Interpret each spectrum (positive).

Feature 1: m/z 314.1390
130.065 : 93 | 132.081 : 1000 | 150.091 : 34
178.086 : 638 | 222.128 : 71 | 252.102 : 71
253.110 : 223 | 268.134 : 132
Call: Ion C18H20NO4+, likely [M+H]+ of C18H19NO4; structure open. Estimated probability 0.99. Elutes at 181 s.
Chance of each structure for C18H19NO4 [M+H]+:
- O=C(O)C(Cc1ccccc1)NCC(C(=O)O)c1ccccc1 (in silico): 0.18
- other: 0.82
Peak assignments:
- 130.065 = C9H8N+
- 132.081 = C9H10N+
- 178.086 = C10H12NO2+
- 222.128 = C16H16N+ (loss of C2H4O4)
- 252.102 = C16H14NO2+ (loss of C2H6O2)
- 253.110 = C16H15NO2+•
- 268.134 = C17H18NO2+ (loss of CH2O2)

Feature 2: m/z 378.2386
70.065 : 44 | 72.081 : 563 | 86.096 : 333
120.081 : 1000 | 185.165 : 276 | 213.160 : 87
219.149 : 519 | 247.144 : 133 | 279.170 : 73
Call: Composition C20H32N3O4+; not identified further. Likely class: Polypeptides. Estimated probability 1.00. Elutes at 228 s.
Peak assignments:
- 70.065 = C4H8N+
- 72.081 = C4H10N+
- 86.096 = C5H12N+
- 120.081 = C8H10N+
- 185.165 = C10H21N2O+
- 213.160 = C11H21N2O2+
- 219.149 = C13H19N2O+
- 247.144 = C14H19N2O2+
- 279.170 = C15H23N2O3+ (loss of C5H9NO)

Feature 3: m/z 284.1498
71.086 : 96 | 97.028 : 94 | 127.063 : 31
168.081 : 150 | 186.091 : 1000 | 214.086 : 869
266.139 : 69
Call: Ion formula probably C14H22NO5+. This ion alone may not settle the call. Estimated probability 0.78. Elutes at 178 s.
Peak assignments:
- 71.086 = C5H11+
- 97.028 = C5H5O2+
- 168.081 = C12H10N+
- 186.091 = C12H12NO+ (loss of C2H10O4)
- 214.086 = C13H12NO2+ (loss of CH10O3)
- 266.139 = C14H20NO4+ (loss of H2O)

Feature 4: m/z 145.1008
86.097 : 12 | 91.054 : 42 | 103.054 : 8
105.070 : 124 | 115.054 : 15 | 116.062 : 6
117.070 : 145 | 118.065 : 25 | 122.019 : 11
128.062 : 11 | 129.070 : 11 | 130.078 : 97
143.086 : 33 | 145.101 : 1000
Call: Composition C11H13+; not identified further. May be an in-source fragment. Estimated probability 1.00. Elutes at 227 s.
Peak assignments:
- 91.054 = C7H7+ (loss of C4H6)
- 103.054 = C8H7+ (loss of C3H6)
- 105.070 = C8H9+ (loss of C3H4)
- 115.054 = C9H7+ (loss of C2H6)
- 117.070 = C9H9+ (loss of C2H4)
- 129.070 = C10H9+ (loss of CH4)
- 130.078 = C10H10+•
- 145.101 = precursor

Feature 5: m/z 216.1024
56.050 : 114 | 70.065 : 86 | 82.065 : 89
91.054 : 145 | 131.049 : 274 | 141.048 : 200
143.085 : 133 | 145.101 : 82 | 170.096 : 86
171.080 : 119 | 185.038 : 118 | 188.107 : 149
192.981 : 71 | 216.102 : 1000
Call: Composition C13H14NO2+; not identified further. Estimated probability 0.99. Elutes at 185 s.
Peak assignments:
- 56.050 = C3H6N+
- 70.065 = C4H8N+
- 82.065 = C5H8N+
- 91.054 = C7H7+
- 131.049 = C9H7O+ (loss of C4H7NO)
- 143.085 = C11H11+ (loss of C2H3NO2)
- 145.101 = C11H13+ (loss of C2HNO2)
- 170.096 = C12H12N+ (loss of CH2O2)
- 171.080 = C12H11O+ (loss of CH3NO)
- 188.107 = C12H14NO+ (loss of CO)
- 216.102 = precursor

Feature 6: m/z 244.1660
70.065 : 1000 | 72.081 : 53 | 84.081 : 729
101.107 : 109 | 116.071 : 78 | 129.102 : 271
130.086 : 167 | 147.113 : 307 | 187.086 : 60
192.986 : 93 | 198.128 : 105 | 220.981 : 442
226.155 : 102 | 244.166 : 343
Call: Ion C11H22N3O3+, likely [M+H]+ of C11H21N3O3; structure open. Estimated probability 0.94. Elutes at 187 s.
Peak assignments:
- 70.065 = C4H8N+
- 72.081 = C4H10N+
- 84.081 = C5H10N+
- 101.107 = C5H13N2+
- 116.071 = C5H10NO2+
- 129.102 = C6H13N2O+
- 130.086 = C6H12NO2+
- 147.113 = C6H15N2O2+ (loss of C5H7NO)
- 226.155 = C11H20N3O2+ (loss of H2O)
- 244.166 = precursor

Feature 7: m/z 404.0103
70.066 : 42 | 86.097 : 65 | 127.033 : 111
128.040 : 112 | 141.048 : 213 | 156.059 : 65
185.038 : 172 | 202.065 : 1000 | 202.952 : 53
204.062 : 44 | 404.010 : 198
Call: No annotation. Elutes at 174 s.

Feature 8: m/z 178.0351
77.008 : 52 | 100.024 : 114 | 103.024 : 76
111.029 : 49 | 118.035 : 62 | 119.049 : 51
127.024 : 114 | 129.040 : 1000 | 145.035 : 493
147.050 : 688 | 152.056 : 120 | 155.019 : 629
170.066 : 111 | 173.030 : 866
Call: Not annotated. Elutes at 193 s.

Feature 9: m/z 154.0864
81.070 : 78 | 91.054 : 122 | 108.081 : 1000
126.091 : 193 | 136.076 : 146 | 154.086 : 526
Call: Composition C8H12NO2+; not identified further. Estimated probability 1.00. Elutes at 168 s.
Peak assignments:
- 81.070 = C6H9+ (loss of C2H3NO2)
- 91.054 = C7H7+ (loss of CH5NO2)
- 108.081 = C7H10N+ (loss of CH2O2)
- 126.091 = C7H12NO+ (loss of CO)
- 136.076 = C8H10NO+ (loss of H2O)
- 154.086 = precursor

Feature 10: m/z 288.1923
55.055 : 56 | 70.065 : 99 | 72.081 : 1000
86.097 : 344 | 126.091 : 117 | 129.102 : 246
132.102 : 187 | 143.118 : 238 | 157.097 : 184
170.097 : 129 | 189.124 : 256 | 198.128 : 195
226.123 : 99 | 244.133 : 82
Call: Ion C13H26N3O4+, likely [M+H]+ of C13H25N3O4; structure open. Likely class: Polypeptides. Estimated probability 0.97. Elutes at 188 s.
Chance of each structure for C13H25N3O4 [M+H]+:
- Val-Gly-Ile, CCC(C)C(NC(=O)CNC(=O)C(N)C(C)C)C(=O)O: 0.19
- Val-Gly-Leu, CC(C)CC(NC(=O)CNC(=O)C(N)C(C)C)C(=O)O: 0.09
- other: 0.72
Peak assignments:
- 55.055 = C4H7+
- 70.065 = C4H8N+
- 72.081 = C4H10N+
- 86.097 = C5H12N+
- 126.091 = C7H12NO+
- 129.102 = C6H13N2O+
- 132.102 = C6H14NO2+
- 143.118 = C7H15N2O+
- 157.097 = C7H13N2O2+
- 170.097 = C12H12N+
- 189.124 = C8H17N2O3+ (loss of C5H9NO)

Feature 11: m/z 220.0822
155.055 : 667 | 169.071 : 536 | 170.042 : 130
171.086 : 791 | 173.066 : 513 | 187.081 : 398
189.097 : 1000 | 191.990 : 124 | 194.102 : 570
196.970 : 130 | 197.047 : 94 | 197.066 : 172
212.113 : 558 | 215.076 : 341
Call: Unassigned. Elutes at 194 s.

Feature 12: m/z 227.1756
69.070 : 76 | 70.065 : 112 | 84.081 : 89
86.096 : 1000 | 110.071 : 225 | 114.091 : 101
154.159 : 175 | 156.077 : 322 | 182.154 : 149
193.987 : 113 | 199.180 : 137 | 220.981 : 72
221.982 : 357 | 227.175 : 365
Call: Composition C12H23N2O2+; not identified further. Likely class: Carboxylic acids and derivatives. Estimated probability 0.99. Elutes at 209 s.
Chance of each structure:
- Leucylleucine, CC(C)CC(N)C(=O)NC(CC(C)C)C(=O)O as [M+H-H2O]+: 0.26
- Cyclo-(Leu-Ile), CCC(C)C1N=C(O)C(CC(C)C)N=C1O as [M+H]+: 0.10
- Cyclo(L-leucyl-leucyl), CC(C)CC1NC(=O)C(CC(C)C)NC1=O as [M+H]+: 0.07
- H-Ile-Leu-OH, CCC(C)C(N)C(=O)NC(CC(C)C)C(=O)O as [M+H-H2O]+: 0.04
- other: 0.53
Peak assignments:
- 69.070 = C5H9+
- 70.065 = C4H8N+
- 84.081 = C5H10N+
- 86.096 = C5H12N+
- 114.091 = C6H12NO+
- 154.159 = C10H20N+ (loss of C2H3NO2)
- 182.154 = C11H20NO+ (loss of CH3NO)
- 199.180 = C11H23N2O+ (loss of CO)
- 227.175 = precursor

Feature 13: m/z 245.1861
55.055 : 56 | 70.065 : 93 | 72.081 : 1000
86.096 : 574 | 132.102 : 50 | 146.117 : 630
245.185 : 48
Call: Ion C12H25N2O3+, likely [M+H]+ of C12H24N2O3; structure open. Estimated probability 1.00. Elutes at 163 s.
Peak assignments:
- 55.055 = C4H7+
- 70.065 = C4H8N+
- 72.081 = C4H10N+
- 86.096 = C5H12N+
- 132.102 = C6H14NO2+
- 146.117 = C7H16NO2+ (loss of C5H9NO)
- 245.185 = precursor

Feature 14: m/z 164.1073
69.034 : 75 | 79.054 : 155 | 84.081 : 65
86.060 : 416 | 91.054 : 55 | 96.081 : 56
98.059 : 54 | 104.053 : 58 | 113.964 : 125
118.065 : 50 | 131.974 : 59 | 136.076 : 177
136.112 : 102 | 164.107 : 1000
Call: Composition C10H14NO+; not identified further. Estimated probability 0.99. Elutes at 171 s.
Peak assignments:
- 69.034 = C4H5O+ (loss of C6H9N)
- 79.054 = C6H7+ (loss of C4H7NO)
- 84.081 = C5H10N+ (loss of C5H4O)
- 86.060 = C4H8NO+ (loss of C6H6)
- 91.054 = C7H7+ (loss of C3H7NO)
- 96.081 = C6H10N+ (loss of C4H4O)
- 98.059 = C5H8NO+ (loss of C5H6)
- 118.065 = C8H8N+ (loss of C2H6O)
- 136.076 = C8H10NO+ (loss of C2H4)
- 136.112 = C9H14N+ (loss of CO)
- 164.107 = precursor

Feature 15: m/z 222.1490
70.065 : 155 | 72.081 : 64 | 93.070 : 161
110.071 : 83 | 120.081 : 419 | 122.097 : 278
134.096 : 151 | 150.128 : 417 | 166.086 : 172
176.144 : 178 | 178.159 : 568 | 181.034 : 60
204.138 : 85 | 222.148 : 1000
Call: Composition C13H20NO2+; not identified further. Estimated probability 0.98. Elutes at 208 s.
Peak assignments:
- 70.065 = C4H8N+
- 72.081 = C4H10N+
- 93.070 = C7H9+
- 120.081 = C8H10N+
- 122.097 = C8H12N+
- 134.096 = C9H12N+ (loss of C4H8O2)
- 150.128 = C10H16N+ (loss of C3H4O2)
- 166.086 = C9H12NO2+ (loss of C4H8)
- 176.144 = C12H18N+ (loss of CH2O2)
- 178.159 = C12H20N+ (loss of CO2)
- 204.138 = C13H18NO+ (loss of H2O)
- 222.148 = precursor

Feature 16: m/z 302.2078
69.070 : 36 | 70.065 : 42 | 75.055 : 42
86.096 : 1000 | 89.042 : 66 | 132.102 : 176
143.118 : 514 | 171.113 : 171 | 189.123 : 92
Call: Ion C14H28N3O4+, likely [M+H]+ of C14H27N3O4; structure open. Estimated probability 0.99. Elutes at 162 s.
Chance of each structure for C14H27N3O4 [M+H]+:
- Gly-Ile-Ile, CCC(C)C(NC(=O)C(NC(=O)CN)C(C)CC)C(=O)O: 0.17
- Gly-Leu-Ile, CCC(C)C(NC(=O)C(CC(C)C)NC(=O)CN)C(=O)O: 0.05
- Gly-Ile-Leu, CCC(C)C(NC(=O)CN)C(=O)NC(CC(C)C)C(=O)O: 0.04
- other: 0.74
Peak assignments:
- 70.065 = C4H8N+
- 75.055 = C2H7N2O+
- 86.096 = C5H12N+
- 132.102 = C6H14NO2+
- 143.118 = C7H15N2O+
- 171.113 = C8H15N2O2+
- 189.123 = C8H17N2O3+

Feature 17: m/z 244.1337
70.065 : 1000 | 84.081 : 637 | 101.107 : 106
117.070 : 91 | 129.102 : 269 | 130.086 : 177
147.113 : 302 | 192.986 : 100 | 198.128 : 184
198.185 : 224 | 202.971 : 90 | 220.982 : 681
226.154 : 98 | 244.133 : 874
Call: Composition C15H18NO2+; not identified further. Estimated probability 0.95. Elutes at 190 s.
Peak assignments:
- 70.065 = C4H8N+
- 84.081 = C5H10N+
- 117.070 = C9H9+
- 130.086 = C6H12NO2+
- 198.128 = C14H16N+ (loss of CH2O2)
- 244.133 = precursor

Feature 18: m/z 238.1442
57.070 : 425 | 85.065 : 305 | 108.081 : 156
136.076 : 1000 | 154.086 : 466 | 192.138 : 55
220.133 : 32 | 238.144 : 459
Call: Composition C13H20NO3+; not identified further. Estimated probability 0.99. Elutes at 183 s.
Peak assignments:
- 57.070 = C4H9+
- 85.065 = C5H9O+
- 108.081 = C7H10N+
- 136.076 = C8H10NO+
- 154.086 = C8H12NO2+ (loss of C5H8O)
- 192.138 = C12H18NO+ (loss of CH2O2)
- 238.144 = precursor

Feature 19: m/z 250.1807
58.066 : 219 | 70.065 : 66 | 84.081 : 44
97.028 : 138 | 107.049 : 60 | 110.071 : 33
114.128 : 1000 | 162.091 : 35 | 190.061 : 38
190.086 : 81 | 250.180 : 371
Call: Ion C15H24NO2+, likely [M+H]+ of C15H23NO2; structure open. Estimated probability 0.90. Elutes at 186 s.
Peak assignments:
- 58.066 = C3H8N+
- 70.065 = C4H8N+
- 84.081 = C5H10N+
- 97.028 = C5H5O2+
- 107.049 = C7H7O+
- 114.128 = C7H16N+
- 250.180 = precursor

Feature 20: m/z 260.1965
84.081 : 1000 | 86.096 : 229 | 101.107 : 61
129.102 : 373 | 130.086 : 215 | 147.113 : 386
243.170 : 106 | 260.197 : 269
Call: Level 2: H-Lys-Leu-OH | C12H25N3O3 | [M+H]+ | CC(C)CC(NC(=O)C(N)CCCCN)C(=O)O The spectrum does not separate it from isoleucyl-lysine (CCC(C)C(N)C(=O)NC(CCCCN)C(=O)O). Elutes at 219 s.
Peak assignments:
- 84.081 = C5H10N+
- 86.096 = C5H12N+
- 101.107 = C5H13N2+
- 129.102 = C6H13N2O+
- 130.086 = C6H12NO2+
- 147.113 = C6H15N2O2+
- 243.170 = C12H23N2O3+ (loss of NH3)
- 260.197 = precursor

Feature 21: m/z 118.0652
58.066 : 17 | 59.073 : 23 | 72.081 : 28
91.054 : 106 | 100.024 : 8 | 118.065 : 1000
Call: Composition C8H8N+; not identified further. Estimated probability 1.00. Elutes at 179 s.
Peak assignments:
- 91.054 = C7H7+ (loss of HCN)
- 118.065 = precursor

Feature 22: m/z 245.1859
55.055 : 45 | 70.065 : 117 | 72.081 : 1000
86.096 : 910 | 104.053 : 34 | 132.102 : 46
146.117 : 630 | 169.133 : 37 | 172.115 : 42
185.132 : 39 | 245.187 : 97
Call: Ion C12H25N2O3+, likely [M+H]+ of C12H24N2O3; structure open. Estimated probability 0.98. Elutes at 225 s.
Peak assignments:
- 55.055 = C4H7+
- 70.065 = C4H8N+
- 72.081 = C4H10N+
- 86.096 = C5H12N+
- 132.102 = C6H14NO2+
- 146.117 = C7H16NO2+ (loss of C5H9NO)
- 245.187 = precursor

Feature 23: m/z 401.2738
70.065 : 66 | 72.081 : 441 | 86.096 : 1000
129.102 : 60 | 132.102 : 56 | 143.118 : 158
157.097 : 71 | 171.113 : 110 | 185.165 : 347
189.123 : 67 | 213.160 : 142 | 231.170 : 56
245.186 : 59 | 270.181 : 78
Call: Ion C19H37N4O5+, likely [M+H]+ of C19H36N4O5; structure open. Estimated probability 0.99. Elutes at 224 s.
Peak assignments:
- 70.065 = C4H8N+
- 72.081 = C4H10N+
- 86.096 = C5H12N+
- 129.102 = C6H13N2O+
- 132.102 = C6H14NO2+
- 143.118 = C7H15N2O+
- 157.097 = C7H13N2O2+
- 171.113 = C8H15N2O2+
- 185.165 = C10H21N2O+
- 189.123 = C8H17N2O3+
- 213.160 = C11H21N2O2+
- 231.170 = C11H23N2O3+
- 245.186 = C12H25N2O3+
- 270.181 = C13H24N3O3+

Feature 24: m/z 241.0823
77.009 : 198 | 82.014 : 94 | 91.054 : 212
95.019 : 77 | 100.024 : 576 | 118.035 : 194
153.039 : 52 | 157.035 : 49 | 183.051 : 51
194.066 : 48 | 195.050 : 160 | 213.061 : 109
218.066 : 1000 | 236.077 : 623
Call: No annotation. Elutes at 182 s.

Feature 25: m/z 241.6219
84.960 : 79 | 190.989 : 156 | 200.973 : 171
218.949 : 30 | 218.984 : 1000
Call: No annotation. Elutes at 208 s.

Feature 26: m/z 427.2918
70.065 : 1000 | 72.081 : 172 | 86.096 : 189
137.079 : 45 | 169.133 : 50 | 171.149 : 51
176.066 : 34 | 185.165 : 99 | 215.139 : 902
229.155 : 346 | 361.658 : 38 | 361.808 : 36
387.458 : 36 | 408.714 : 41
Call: Ion C21H39N4O5+, likely [M+H]+ of C21H38N4O5; structure open. Likely class: Polypeptides. Estimated probability 0.98. Elutes at 163 s.
Chance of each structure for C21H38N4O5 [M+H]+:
- CC(C)CC(NC(=O)C(N)C(C)C)C(=O)N1CCCC1C(=O)NC(C(=O)O)C(C)C: 0.15
- CCC(C)C(NC(=O)C(N)C(C)C)C(=O)N1CCCC1C(=O)NC(C(=O)O)C(C)C (in silico): 0.07
- other: 0.78
Peak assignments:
- 70.065 = C4H8N+
- 72.081 = C4H10N+
- 86.096 = C5H12N+
- 169.133 = C9H17N2O+
- 171.149 = C9H19N2O+
- 185.165 = C10H21N2O+
- 215.139 = C10H19N2O3+
- 229.155 = C11H21N2O3+

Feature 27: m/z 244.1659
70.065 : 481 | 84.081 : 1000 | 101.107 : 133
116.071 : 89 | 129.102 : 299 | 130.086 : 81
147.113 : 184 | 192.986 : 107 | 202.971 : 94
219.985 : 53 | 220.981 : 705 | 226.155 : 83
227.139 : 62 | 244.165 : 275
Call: Composition C11H22N3O3+; not identified further. Estimated probability 1.00. Elutes at 213 s.
Peak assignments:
- 70.065 = C4H8N+
- 84.081 = C5H10N+
- 101.107 = C5H13N2+
- 116.071 = C5H10NO2+
- 129.102 = C6H13N2O+
- 130.086 = C6H12NO2+
- 147.113 = C6H15N2O2+ (loss of C5H7NO)
- 226.155 = C11H20N3O2+ (loss of H2O)
- 227.139 = C11H19N2O3+ (loss of NH3)
- 244.165 = precursor

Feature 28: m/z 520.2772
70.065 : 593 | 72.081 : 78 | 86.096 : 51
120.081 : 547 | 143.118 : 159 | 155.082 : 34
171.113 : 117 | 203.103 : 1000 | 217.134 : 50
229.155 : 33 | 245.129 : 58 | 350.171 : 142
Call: Ion C25H38N5O7+, likely [M+H]+ of C25H37N5O7; structure open. Estimated probability 1.00. Elutes at 205 s.
Chance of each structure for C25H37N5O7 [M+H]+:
- CC(N)C(=O)NC(C(=O)NC(Cc1ccccc1)C(=O)N1CCCC1C(=O)NC(CO)C(=O)O)C(C)C (in silico): 0.14
- other: 0.86
Peak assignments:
- 70.065 = C4H8N+
- 72.081 = C4H10N+
- 86.096 = C5H12N+
- 120.081 = C8H10N+
- 143.118 = C7H15N2O+
- 171.113 = C8H15N2O2+
- 203.103 = C8H15N2O4+
- 217.134 = C13H17N2O+
- 245.129 = C14H17N2O2+
- 350.171 = C17H24N3O5+

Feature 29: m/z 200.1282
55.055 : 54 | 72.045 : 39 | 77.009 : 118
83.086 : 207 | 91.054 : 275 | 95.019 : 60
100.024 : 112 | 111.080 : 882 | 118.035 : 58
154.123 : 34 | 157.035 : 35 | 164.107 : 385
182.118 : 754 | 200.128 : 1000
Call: Composition C10H18NO3+; not identified further. Estimated probability 0.99. Elutes at 180 s.
Peak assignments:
- 55.055 = C4H7+
- 72.045 = C3H6NO+
- 83.086 = C6H11+
- 91.054 = C7H7+
- 111.080 = C7H11O+ (loss of C3H7NO2)
- 164.107 = C10H14NO+ (loss of 2 H2O)
- 182.118 = C10H16NO2+ (loss of H2O)
- 200.128 = precursor

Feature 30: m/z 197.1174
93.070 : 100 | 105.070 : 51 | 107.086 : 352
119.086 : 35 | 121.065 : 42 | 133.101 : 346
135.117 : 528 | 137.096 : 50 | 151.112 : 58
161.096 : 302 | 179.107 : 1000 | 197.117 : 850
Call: Putatively Loliolide (C11H16O3, [M+H]+): CC1(C)CC(O)CC2(C)OC(=O)C=C12. Elutes at 179 s.
Peak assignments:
- 93.070 = C7H9+
- 105.070 = C8H9+ (loss of C3H8O3)
- 107.086 = C8H11+ (loss of C3H6O3)
- 119.086 = C9H11+ (loss of C2H6O3)
- 121.065 = C8H9O+ (loss of C3H8O2)
- 133.101 = C10H13+ (loss of CH2O2 + H2O)
- 135.117 = C10H15+ (loss of CH2O3)
- 137.096 = C9H13O+ (loss of C2H4O2)
- 151.112 = C10H15O+ (loss of CH2O2)
- 161.096 = C11H13O+ (loss of 2 H2O)
- 179.107 = C11H15O2+ (loss of H2O)
- 197.117 = precursor

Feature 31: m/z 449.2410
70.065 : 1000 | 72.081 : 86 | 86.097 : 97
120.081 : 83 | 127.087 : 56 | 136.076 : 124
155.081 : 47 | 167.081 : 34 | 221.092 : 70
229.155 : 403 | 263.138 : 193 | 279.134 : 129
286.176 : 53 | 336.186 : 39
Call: Ion C22H33N4O6+, likely [M+H]+ of C22H32N4O6; structure open. Estimated probability 0.95. Elutes at 164 s.
Chance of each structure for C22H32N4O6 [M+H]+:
- CCC(C)C(NC(=O)CN)C(=O)N1CCCC1C(=O)NC(Cc1ccc(O)cc1)C(=O)O (in silico): 0.09
- CC(C)CC(NC(=O)CN)C(=O)N1CCCC1C(=O)NC(Cc1ccc(O)cc1)C(=O)O (in silico): 0.03
- other: 0.88
Peak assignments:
- 70.065 = C4H8N+
- 72.081 = C4H10N+
- 86.097 = C5H12N+
- 120.081 = C8H10N+
- 127.087 = C6H11N2O+
- 136.076 = C8H10NO+
- 155.081 = C7H11N2O2+
- 221.092 = C11H13N2O3+
- 229.155 = C11H21N2O3+
- 263.138 = C14H19N2O3+
- 279.134 = C14H19N2O4+
- 286.176 = C13H24N3O4+

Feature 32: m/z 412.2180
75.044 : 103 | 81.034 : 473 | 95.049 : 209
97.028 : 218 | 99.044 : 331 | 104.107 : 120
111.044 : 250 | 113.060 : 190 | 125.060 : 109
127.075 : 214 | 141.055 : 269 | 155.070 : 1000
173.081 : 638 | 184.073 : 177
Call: Composition C17H34NO10+; not identified further. Estimated probability 0.94. Elutes at 163 s.
Peak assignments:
- 75.044 = C3H7O2+
- 81.034 = C5H5O+
- 95.049 = C6H7O+
- 97.028 = C5H5O2+
- 99.044 = C5H7O2+
- 111.044 = C6H7O2+
- 113.060 = C6H9O2+
- 125.060 = C7H9O2+
- 127.075 = C7H11O2+
- 141.055 = C7H9O3+
- 155.070 = C8H11O3+
- 173.081 = C8H13O4+
- 184.073 = C9H12O4+•

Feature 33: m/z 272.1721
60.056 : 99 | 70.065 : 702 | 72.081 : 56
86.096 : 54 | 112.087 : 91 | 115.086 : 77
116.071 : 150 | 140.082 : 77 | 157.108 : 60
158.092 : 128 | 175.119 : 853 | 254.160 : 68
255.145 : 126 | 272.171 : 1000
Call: [M+H]+ of C11H21N5O3. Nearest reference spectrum Prolylarginine, N=C(N)NCCCC(NC(=O)C1CCCN1)C(=O)O; the fit is partial, so an isomer is as likely. Belongs to Organic acids and derivatives > Carboxylic acids and derivatives. Elutes at 199 s.
Peak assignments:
- 70.065 = C4H8N+
- 72.081 = C4H10N+
- 112.087 = C5H10N3+
- 115.086 = C5H11N2O+
- 116.071 = C5H10NO2+
- 140.082 = C6H10N3O+
- 157.108 = C6H13N4O+
- 158.092 = C6H12N3O2+
- 175.119 = C6H15N4O2+ (loss of C5H7NO)
- 254.160 = C11H20N5O2+ (loss of H2O)
- 255.145 = C11H19N4O3+ (loss of NH3)
- 272.171 = precursor

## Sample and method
Source given for the study: environmental samples
Mass spectrometer: Q Exactive
Method: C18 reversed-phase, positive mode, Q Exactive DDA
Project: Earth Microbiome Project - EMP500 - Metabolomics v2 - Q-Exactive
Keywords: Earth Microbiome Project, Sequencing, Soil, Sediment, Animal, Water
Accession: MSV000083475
